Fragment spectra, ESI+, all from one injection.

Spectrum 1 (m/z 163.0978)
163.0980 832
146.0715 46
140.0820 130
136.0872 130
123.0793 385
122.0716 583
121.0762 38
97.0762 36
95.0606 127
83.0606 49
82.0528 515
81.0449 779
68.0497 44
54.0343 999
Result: Composition C8H11N4+; not identified further. Observed at 1298 s.
Peaks:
54.0343 C3H4N+ (loss of C5H7N3)
68.0497 C4H6N+ (loss of C4H5N3)
81.0449 C4H5N2+ (loss of C4H6N2)
83.0606 C4H7N2+ (loss of C4H4N2)
95.0606 C5H7N2+ (loss of C3H4N2)
122.0716 C6H8N3+ (loss of C2H3N)
123.0793 C6H9N3+•
136.0872 C7H10N3+ (loss of HCN)
146.0715 C8H8N3+ (loss of NH3)
163.0980 C8H11N4+ precursor

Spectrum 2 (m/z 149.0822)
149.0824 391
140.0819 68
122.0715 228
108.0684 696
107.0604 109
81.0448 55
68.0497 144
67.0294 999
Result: Composition C7H9N4+; not identified further. Observed at 1299 s.
Peaks:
67.0294 C3H3N2+ (loss of C4H6N2)
68.0497 C4H6N+ (loss of C3H3N3)
81.0448 C4H5N2+ (loss of C3H4N2)
107.0604 C6H7N2+ (loss of CH2N2)
108.0684 C6H8N2+•
122.0715 C6H8N3+ (loss of HCN)
149.0824 C7H9N4+ precursor

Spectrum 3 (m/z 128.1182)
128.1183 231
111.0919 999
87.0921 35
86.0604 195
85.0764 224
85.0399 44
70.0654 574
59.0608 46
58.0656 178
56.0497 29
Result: Likely formula C6H13N3 ([M+H]+, ion C6H14N3+). Observed at 1299 s.
Structure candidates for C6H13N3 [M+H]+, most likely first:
2-(2-methyl-4,5-dihydroimidazol-1-yl)ethanamine, CC1=NCCN1CCN, p=23%
(2-methyl-1,4,5,6-tetrahydropyrimidin-6-yl)methanamine, CC1=NCCC(CN)N1, p=6%
2,6-dimethyl-1,4,5,6-tetrahydropyrimidin-4-amine, CC1=NC(N)CC(C)N1, p=4%
none of these, p=67%
Peaks:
58.0656 C3H8N+ (loss of C3H6N2)
59.0608 C2H7N2+ (loss of C4H7N)
70.0654 C4H8N+ (loss of C2H6N2)
85.0764 C4H9N2+ (loss of C2H5N)
111.0919 C6H11N2+ (loss of NH3)
128.1183 C6H14N3+ precursor

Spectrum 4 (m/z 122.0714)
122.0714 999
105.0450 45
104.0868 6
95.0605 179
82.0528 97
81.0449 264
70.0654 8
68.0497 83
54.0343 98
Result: Composition C6H8N3+; not identified further. Observed at 1303 s.
Peaks:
54.0343 C3H4N+ (loss of C3H4N2)
68.0497 C4H6N+ (loss of C2H2N2)
81.0449 C4H5N2+ (loss of C2H3N)
95.0605 C5H7N2+ (loss of HCN)
105.0450 C6H5N2+ (loss of NH3)
122.0714 C6H8N3+ precursor

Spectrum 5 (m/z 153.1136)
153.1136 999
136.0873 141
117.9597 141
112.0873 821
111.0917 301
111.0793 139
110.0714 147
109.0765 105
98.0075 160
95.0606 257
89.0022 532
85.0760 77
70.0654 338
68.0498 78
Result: Composition C7H13N4+; not identified further. Observed at 1303 s.
Peaks:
68.0498 C4H6N+ (loss of C3H7N3)
70.0654 C4H8N+ (loss of C3H5N3)
85.0760 C4H9N2+ (loss of C3H4N2)
95.0606 C5H7N2+ (loss of C2H6N2)
109.0765 C6H9N2+ (loss of CH4N2)
110.0714 C5H8N3+ (loss of C2H5N)
111.0917 C6H11N2+ (loss of CH2N2)
112.0873 C5H10N3+ (loss of C2H3N)
136.0873 C7H10N3+ (loss of NH3)
153.1136 C7H13N4+ precursor

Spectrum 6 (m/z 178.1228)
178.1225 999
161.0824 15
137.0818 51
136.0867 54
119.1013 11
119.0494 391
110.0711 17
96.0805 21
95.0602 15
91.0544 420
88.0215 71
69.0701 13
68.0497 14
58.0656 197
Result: Composition C11H16NO+; not identified further. Observed at 1304 s.
Structure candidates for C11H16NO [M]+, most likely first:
trimethyl(phenacyl)azanium, C[N+](C)(C)CC(=O)c1ccccc1, p=45%
(4-formylphenyl)methyl-trimethylazanium, C[N+](C)(C)Cc1ccc(C=O)cc1, p=7%
trimethyl-(2-oxo-1-phenylethyl)azanium, C[N+](C)(C)C(C=O)c1ccccc1, p=4%
none of these, p=44%
Peaks:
58.0656 C3H8N+ (loss of C8H8O)
91.0544 C7H7+ (loss of C4H9NO)
96.0805 C6H10N+ (loss of C5H6O)
119.0494 C8H7O+ (loss of C3H9N)
178.1225 C11H16NO+ precursor

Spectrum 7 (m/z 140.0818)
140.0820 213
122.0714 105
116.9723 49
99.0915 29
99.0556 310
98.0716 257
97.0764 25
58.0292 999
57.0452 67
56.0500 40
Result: Composition C6H10N3O+; not identified further. Observed at 1304 s.
Peaks:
57.0452 C2H5N2+ (loss of C4H5NO)
58.0292 C2H4NO+ (loss of C4H6N2)
98.0716 C4H8N3+ (loss of C2H2O)
99.0556 C4H7N2O+ (loss of C2H3N)
122.0714 C6H8N3+ (loss of H2O)
140.0820 C6H10N3O+ precursor

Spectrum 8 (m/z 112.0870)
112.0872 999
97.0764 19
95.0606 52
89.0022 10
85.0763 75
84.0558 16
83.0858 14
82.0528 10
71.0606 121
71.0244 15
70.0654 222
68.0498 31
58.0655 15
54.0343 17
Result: Composition C5H10N3+; not identified further. Observed at 1305 s.
Peaks:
54.0343 C3H4N+ (loss of C2H6N2)
58.0655 C3H8N+ (loss of C2H2N2)
68.0498 C4H6N+ (loss of CH4N2)
70.0654 C4H8N+ (loss of CH2N2)
71.0606 C3H7N2+ (loss of C2H3N)
84.0558 C3H6N3+ (loss of C2H4)
85.0763 C4H9N2+ (loss of HCN)
95.0606 C5H7N2+ (loss of NH3)
112.0872 C5H10N3+ precursor

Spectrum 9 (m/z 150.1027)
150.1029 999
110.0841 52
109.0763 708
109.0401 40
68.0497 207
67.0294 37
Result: Composition C8H12N3+; not identified further. Observed at 1306 s.
Peaks:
67.0294 C3H3N2+ (loss of C5H9N)
68.0497 C4H6N+ (loss of C4H6N2)
109.0763 C6H9N2+ (loss of C2H3N)
150.1029 C8H12N3+ precursor

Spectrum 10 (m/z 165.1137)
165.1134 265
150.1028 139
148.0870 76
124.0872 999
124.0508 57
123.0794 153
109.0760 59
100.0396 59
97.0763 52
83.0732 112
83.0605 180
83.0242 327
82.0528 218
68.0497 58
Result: Composition C8H13N4+; not identified further. Observed at 1307 s.
Peaks:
68.0497 C4H6N+ (loss of C4H7N3)
83.0605 C4H7N2+ (loss of C4H6N2)
97.0763 C5H9N2+ (loss of C3H4N2)
109.0760 C6H9N2+ (loss of C2H4N2)
123.0794 C6H9N3+•
124.0872 C6H10N3+ (loss of C2H3N)
148.0870 C8H10N3+ (loss of NH3)
165.1134 C8H13N4+ precursor

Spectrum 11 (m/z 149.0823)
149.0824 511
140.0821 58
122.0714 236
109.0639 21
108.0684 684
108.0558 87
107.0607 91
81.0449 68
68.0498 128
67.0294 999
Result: Composition C7H9N4+; not identified further. Observed at 1308 s.
Peaks:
67.0294 C3H3N2+ (loss of C4H6N2)
68.0498 C4H6N+ (loss of C3H3N3)
81.0449 C4H5N2+ (loss of C3H4N2)
107.0607 C6H7N2+ (loss of CH2N2)
108.0558 C5H6N3+ (loss of C2H3N)
108.0684 C6H8N2+•
122.0714 C6H8N3+ (loss of HCN)
149.0824 C7H9N4+ precursor

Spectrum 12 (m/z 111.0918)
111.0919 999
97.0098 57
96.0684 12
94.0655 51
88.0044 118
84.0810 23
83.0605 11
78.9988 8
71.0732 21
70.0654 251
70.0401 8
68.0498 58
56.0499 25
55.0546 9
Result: Composition C6H11N2+; not identified further. Observed at 1308 s.
Peaks:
56.0499 C3H6N+ (loss of C3H5N)
68.0498 C4H6N+ (loss of C2H5N)
70.0654 C4H8N+ (loss of C2H3N)
83.0605 C4H7N2+ (loss of C2H4)
84.0810 C5H10N+ (loss of HCN)
94.0655 C6H8N+ (loss of NH3)
111.0919 C6H11N2+ precursor

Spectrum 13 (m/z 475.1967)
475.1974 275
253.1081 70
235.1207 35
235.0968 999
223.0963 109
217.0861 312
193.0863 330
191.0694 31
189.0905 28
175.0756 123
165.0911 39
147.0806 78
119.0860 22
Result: Composition C25H31O9+; not identified further. Observed at 1311 s.
Peaks:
147.0806 C10H11O+
175.0756 C11H11O2+
193.0863 C11H13O3+
217.0861 C13H13O3+
223.0963 C12H15O4+
235.0968 C13H15O4+
253.1081 C13H17O5+
475.1974 C25H31O9+ precursor

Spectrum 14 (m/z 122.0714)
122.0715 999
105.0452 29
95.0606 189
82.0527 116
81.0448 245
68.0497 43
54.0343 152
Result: Composition C6H8N3+; not identified further. Observed at 1311 s.
Peaks:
54.0343 C3H4N+ (loss of C3H4N2)
68.0497 C4H6N+ (loss of C2H2N2)
81.0448 C4H5N2+ (loss of C2H3N)
95.0606 C5H7N2+ (loss of HCN)
105.0452 C6H5N2+ (loss of NH3)
122.0715 C6H8N3+ precursor

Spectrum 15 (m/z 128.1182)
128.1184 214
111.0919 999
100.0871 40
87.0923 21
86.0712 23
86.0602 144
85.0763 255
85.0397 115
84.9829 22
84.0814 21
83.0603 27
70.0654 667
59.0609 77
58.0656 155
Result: Likely formula C6H13N3 ([M+H]+, ion C6H14N3+). Observed at 1311 s.
Structure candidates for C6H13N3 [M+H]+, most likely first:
2-(2-methyl-4,5-dihydroimidazol-1-yl)ethanamine, CC1=NCCN1CCN, p=23%
(2-methyl-1,4,5,6-tetrahydropyrimidin-6-yl)methanamine, CC1=NCCC(CN)N1, p=6%
2,6-dimethyl-1,4,5,6-tetrahydropyrimidin-4-amine, CC1=NC(N)CC(C)N1, p=4%
none of these, p=67%
Peaks:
58.0656 C3H8N+ (loss of C3H6N2)
59.0609 C2H7N2+ (loss of C4H7N)
70.0654 C4H8N+ (loss of C2H6N2)
85.0763 C4H9N2+ (loss of C2H5N)
100.0871 C4H10N3+ (loss of C2H4)
111.0919 C6H11N2+ (loss of NH3)
128.1184 C6H14N3+ precursor

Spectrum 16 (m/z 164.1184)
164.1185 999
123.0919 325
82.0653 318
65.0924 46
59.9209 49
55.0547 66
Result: Composition C9H14N3+; not identified further. Observed at 1313 s.
Peaks:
55.0547 C4H7+ (loss of C5H7N3)
82.0653 C5H8N+ (loss of C4H6N2)
123.0919 C7H11N2+ (loss of C2H3N)
164.1185 C9H14N3+ precursor

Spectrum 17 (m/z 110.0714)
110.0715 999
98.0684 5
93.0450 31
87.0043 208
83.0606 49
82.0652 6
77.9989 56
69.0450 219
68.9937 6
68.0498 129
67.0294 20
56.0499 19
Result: Composition C5H8N3+; not identified further. Observed at 1314 s.
Peaks:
56.0499 C3H6N+ (loss of C2H2N2)
67.0294 C3H3N2+ (loss of C2H5N)
68.0498 C4H6N+ (loss of CH2N2)
69.0450 C3H5N2+ (loss of C2H3N)
83.0606 C4H7N2+ (loss of HCN)
93.0450 C5H5N2+ (loss of NH3)
110.0715 C5H8N3+ precursor

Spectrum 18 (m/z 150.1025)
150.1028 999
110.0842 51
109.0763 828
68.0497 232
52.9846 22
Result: Composition C8H12N3+; not identified further. Likely class: Azoles. Observed at 1315 s.
Peaks:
68.0497 C4H6N+ (loss of C4H6N2)
109.0763 C6H9N2+ (loss of C2H3N)
150.1028 C8H12N3+ precursor

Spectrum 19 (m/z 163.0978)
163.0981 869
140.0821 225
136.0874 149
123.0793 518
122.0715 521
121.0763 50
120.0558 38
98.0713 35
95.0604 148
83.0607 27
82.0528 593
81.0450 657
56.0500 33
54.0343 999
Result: Composition C8H11N4+; not identified further. Observed at 1316 s.
Peaks:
54.0343 C3H4N+ (loss of C5H7N3)
81.0450 C4H5N2+ (loss of C4H6N2)
95.0604 C5H7N2+ (loss of C3H4N2)
121.0763 C7H9N2+ (loss of CH2N2)
122.0715 C6H8N3+ (loss of C2H3N)
123.0793 C6H9N3+•
136.0874 C7H10N3+ (loss of HCN)
163.0981 C8H11N4+ precursor

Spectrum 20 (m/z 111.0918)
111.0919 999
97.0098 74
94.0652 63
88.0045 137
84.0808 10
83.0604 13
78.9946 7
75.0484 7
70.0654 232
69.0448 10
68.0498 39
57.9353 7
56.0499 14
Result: Composition C6H11N2+; not identified further. Observed at 1317 s.
Peaks:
56.0499 C3H6N+ (loss of C3H5N)
68.0498 C4H6N+ (loss of C2H5N)
69.0448 C3H5N2+ (loss of C3H6)
70.0654 C4H8N+ (loss of C2H3N)
83.0604 C4H7N2+ (loss of C2H4)
84.0808 C5H10N+ (loss of HCN)
94.0652 C6H8N+ (loss of NH3)
111.0919 C6H11N2+ precursor

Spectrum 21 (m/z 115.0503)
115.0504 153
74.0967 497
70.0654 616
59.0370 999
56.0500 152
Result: Composition C4H7N2O2+; not identified further. Observed at 1317 s.
Peaks:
56.0500 C3H6N+ (loss of CHNO2)
115.0504 C4H7N2O2+ precursor

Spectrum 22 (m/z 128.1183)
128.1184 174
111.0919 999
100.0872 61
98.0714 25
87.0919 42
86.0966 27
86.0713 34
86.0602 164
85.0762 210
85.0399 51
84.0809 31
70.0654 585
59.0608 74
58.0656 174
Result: Composition C6H14N3+; not identified further. Observed at 1320 s.
Peaks:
58.0656 C3H8N+ (loss of C3H6N2)
59.0608 C2H7N2+ (loss of C4H7N)
70.0654 C4H8N+ (loss of C2H6N2)
85.0762 C4H9N2+ (loss of C2H5N)
87.0919 C4H11N2+ (loss of C2H3N)
100.0872 C4H10N3+ (loss of C2H4)
111.0919 C6H11N2+ (loss of NH3)
128.1184 C6H14N3+ precursor

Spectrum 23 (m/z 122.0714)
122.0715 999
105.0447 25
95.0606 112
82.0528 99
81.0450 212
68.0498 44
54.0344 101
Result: Composition C6H8N3+; not identified further. Observed at 1320 s.
Peaks:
54.0344 C3H4N+ (loss of C3H4N2)
68.0498 C4H6N+ (loss of C2H2N2)
81.0450 C4H5N2+ (loss of C2H3N)
95.0606 C5H7N2+ (loss of HCN)
105.0447 C6H5N2+ (loss of NH3)
122.0715 C6H8N3+ precursor

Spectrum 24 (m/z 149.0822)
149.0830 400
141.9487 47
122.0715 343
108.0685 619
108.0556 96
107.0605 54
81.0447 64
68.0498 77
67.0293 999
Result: Composition C7H9N4+; not identified further. Observed at 1320 s.
Peaks:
67.0293 C3H3N2+ (loss of C4H6N2)
68.0498 C4H6N+ (loss of C3H3N3)
81.0447 C4H5N2+ (loss of C3H4N2)
107.0605 C6H7N2+ (loss of CH2N2)
108.0556 C5H6N3+ (loss of C2H3N)
108.0685 C6H8N2+•
122.0715 C6H8N3+ (loss of HCN)
149.0830 C7H9N4+ precursor

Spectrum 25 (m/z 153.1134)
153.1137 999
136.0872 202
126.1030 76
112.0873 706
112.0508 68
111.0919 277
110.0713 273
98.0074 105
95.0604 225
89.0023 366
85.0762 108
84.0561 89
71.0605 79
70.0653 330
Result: Composition C7H13N4+; not identified further. Observed at 1321 s.
Peaks:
70.0653 C4H8N+ (loss of C3H5N3)
71.0605 C3H7N2+ (loss of C4H6N2)
84.0561 C3H6N3+ (loss of C4H7N)
85.0762 C4H9N2+ (loss of C3H4N2)
95.0604 C5H7N2+ (loss of C2H6N2)
110.0713 C5H8N3+ (loss of C2H5N)
111.0919 C6H11N2+ (loss of CH2N2)
112.0873 C5H10N3+ (loss of C2H3N)
126.1030 C6H12N3+ (loss of HCN)
136.0872 C7H10N3+ (loss of NH3)
153.1137 C7H13N4+ precursor

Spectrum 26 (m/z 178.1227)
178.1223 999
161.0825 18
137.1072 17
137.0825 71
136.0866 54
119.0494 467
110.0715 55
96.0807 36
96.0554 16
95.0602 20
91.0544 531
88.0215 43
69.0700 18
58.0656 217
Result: Composition C11H16NO+; not identified further. Observed at 1321 s.
Structure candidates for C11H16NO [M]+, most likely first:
trimethyl(phenacyl)azanium, C[N+](C)(C)CC(=O)c1ccccc1, p=45%
(4-formylphenyl)methyl-trimethylazanium, C[N+](C)(C)Cc1ccc(C=O)cc1, p=7%
trimethyl-(2-oxo-1-phenylethyl)azanium, C[N+](C)(C)C(C=O)c1ccccc1, p=4%
none of these, p=44%
Peaks:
58.0656 C3H8N+ (loss of C8H8O)
91.0544 C7H7+ (loss of C4H9NO)
96.0807 C6H10N+ (loss of C5H6O)
119.0494 C8H7O+ (loss of C3H9N)
178.1223 C11H16NO+ precursor

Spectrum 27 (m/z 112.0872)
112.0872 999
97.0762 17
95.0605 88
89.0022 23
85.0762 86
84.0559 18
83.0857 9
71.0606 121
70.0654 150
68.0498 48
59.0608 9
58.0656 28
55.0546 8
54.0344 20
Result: Composition C5H10N3+; not identified further. May be an in-source fragment of scan 25. Observed at 1322 s.
Peaks:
54.0344 C3H4N+ (loss of C2H6N2)
55.0546 C4H7+ (loss of CH3N3)
58.0656 C3H8N+ (loss of C2H2N2)
59.0608 C2H7N2+ (loss of C3H3N)
68.0498 C4H6N+ (loss of CH4N2)
70.0654 C4H8N+ (loss of CH2N2)
71.0606 C3H7N2+ (loss of C2H3N)
84.0559 C3H6N3+ (loss of C2H4)
85.0762 C4H9N2+ (loss of HCN)
95.0605 C5H7N2+ (loss of NH3)
112.0872 C5H10N3+ precursor

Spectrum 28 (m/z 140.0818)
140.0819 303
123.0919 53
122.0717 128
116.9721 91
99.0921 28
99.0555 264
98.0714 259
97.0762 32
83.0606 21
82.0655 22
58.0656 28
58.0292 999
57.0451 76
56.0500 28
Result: Composition C6H10N3O+; not identified further. Observed at 1323 s.
Peaks:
57.0451 C2H5N2+ (loss of C4H5NO)
58.0292 C2H4NO+ (loss of C4H6N2)
98.0714 C4H8N3+ (loss of C2H2O)
99.0555 C4H7N2O+ (loss of C2H3N)
122.0717 C6H8N3+ (loss of H2O)
140.0819 C6H10N3O+ precursor

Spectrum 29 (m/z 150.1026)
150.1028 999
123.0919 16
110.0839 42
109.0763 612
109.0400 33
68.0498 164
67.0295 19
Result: Composition C8H12N3+; not identified further. Observed at 1324 s.
Peaks:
68.0498 C4H6N+ (loss of C4H6N2)
109.0763 C6H9N2+ (loss of C2H3N)
150.1028 C8H12N3+ precursor

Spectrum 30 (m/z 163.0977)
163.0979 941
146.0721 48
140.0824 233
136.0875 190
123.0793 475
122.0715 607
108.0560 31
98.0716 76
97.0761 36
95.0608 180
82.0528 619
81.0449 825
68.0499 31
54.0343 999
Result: Composition C8H11N4+; not identified further. Observed at 1324 s.
Peaks:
54.0343 C3H4N+ (loss of C5H7N3)
81.0449 C4H5N2+ (loss of C4H6N2)
95.0608 C5H7N2+ (loss of C3H4N2)
98.0716 C4H8N3+ (loss of C4H3N)
122.0715 C6H8N3+ (loss of C2H3N)
123.0793 C6H9N3+•
136.0875 C7H10N3+ (loss of HCN)
146.0721 C8H8N3+ (loss of NH3)
163.0979 C8H11N4+ precursor

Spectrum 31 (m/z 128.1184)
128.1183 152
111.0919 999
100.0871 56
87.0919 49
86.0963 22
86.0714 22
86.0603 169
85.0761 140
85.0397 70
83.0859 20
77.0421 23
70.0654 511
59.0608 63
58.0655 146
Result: Likely formula C6H13N3 ([M+H]+, ion C6H14N3+). Observed at 1328 s.
Structure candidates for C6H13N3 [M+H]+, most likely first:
2-(2-methyl-4,5-dihydroimidazol-1-yl)ethanamine, CC1=NCCN1CCN, p=23%
(2-methyl-1,4,5,6-tetrahydropyrimidin-6-yl)methanamine, CC1=NCCC(CN)N1, p=6%
2,6-dimethyl-1,4,5,6-tetrahydropyrimidin-4-amine, CC1=NC(N)CC(C)N1, p=4%
none of these, p=67%
Peaks:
58.0655 C3H8N+ (loss of C3H6N2)
59.0608 C2H7N2+ (loss of C4H7N)
70.0654 C4H8N+ (loss of C2H6N2)
85.0761 C4H9N2+ (loss of C2H5N)
87.0919 C4H11N2+ (loss of C2H3N)
100.0871 C4H10N3+ (loss of C2H4)
111.0919 C6H11N2+ (loss of NH3)
128.1183 C6H14N3+ precursor

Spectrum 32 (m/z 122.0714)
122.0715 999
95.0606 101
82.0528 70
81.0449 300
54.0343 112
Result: Composition C6H8N3+; not identified further. Observed at 1329 s.
Peaks:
54.0343 C3H4N+ (loss of C3H4N2)
81.0449 C4H5N2+ (loss of C2H3N)
95.0606 C5H7N2+ (loss of HCN)
122.0715 C6H8N3+ precursor

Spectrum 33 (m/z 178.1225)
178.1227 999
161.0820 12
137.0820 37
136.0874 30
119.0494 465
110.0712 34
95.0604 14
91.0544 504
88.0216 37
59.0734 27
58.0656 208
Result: Composition C11H16NO+; not identified further. Observed at 1330 s.
Structure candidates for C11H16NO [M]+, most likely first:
trimethyl(phenacyl)azanium, C[N+](C)(C)CC(=O)c1ccccc1, p=45%
(4-formylphenyl)methyl-trimethylazanium, C[N+](C)(C)Cc1ccc(C=O)cc1, p=7%
trimethyl-(2-oxo-1-phenylethyl)azanium, C[N+](C)(C)C(C=O)c1ccccc1, p=4%
none of these, p=44%
Peaks:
58.0656 C3H8N+ (loss of C8H8O)
91.0544 C7H7+ (loss of C4H9NO)
119.0494 C8H7O+ (loss of C3H9N)
178.1227 C11H16NO+ precursor

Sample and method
Organism: Eurotium cristatum
Study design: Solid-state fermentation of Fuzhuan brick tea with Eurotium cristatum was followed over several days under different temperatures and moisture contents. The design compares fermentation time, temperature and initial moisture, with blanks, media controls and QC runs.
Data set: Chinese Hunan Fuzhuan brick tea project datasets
